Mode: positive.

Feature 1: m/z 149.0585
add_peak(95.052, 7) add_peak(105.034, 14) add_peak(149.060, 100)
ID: The ion is C9H9O2+. (p = 0.99). Eluted at 162 s.
Possible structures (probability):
- 2-Hydroxyethyl benzoate, O=C(OCCO)c1ccccc1 as [M+H-H2O]+ (0.24)
- Vinyl benzoate, C=COC(=O)c1ccccc1 as [M+H]+ (0.16)
- none of these (0.60)

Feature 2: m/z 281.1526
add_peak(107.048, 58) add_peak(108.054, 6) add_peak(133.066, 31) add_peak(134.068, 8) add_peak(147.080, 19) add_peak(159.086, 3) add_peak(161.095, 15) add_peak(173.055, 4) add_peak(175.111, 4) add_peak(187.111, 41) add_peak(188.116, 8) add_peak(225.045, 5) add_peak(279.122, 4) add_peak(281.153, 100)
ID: Fragments: 187.111 C13H15O+, 133.066 C9H9O+, 107.048 C7H7O+. The ion is C19H21O2+. (p = 0.98). Eluted at 188 s.

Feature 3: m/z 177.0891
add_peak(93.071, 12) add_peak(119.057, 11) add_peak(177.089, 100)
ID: C9H14NaO2+; most likely C9H14O2 as [M+Na]+. No structure assigned. This ion alone may not settle the call. (p = 0.90). Eluted at 258 s.

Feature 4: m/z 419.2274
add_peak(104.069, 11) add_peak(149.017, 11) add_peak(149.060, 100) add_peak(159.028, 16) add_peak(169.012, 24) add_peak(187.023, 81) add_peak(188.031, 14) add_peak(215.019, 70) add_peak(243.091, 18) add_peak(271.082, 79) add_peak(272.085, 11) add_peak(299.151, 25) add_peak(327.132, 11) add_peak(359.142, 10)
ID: C20H35O9+; most likely C20H34O9 as [M+H]+. No structure assigned. (p = 0.92). Eluted at 327 s.

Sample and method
Species: Homo sapiens
MS platform: maXis
Preparation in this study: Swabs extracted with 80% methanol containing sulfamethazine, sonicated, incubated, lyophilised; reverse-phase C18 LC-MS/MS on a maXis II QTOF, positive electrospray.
Clinical group: deceased
Treatment: decomposition of donor body outdoors
Method: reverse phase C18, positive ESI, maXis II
Extract: 80% methanol
Material: skin swab
Title: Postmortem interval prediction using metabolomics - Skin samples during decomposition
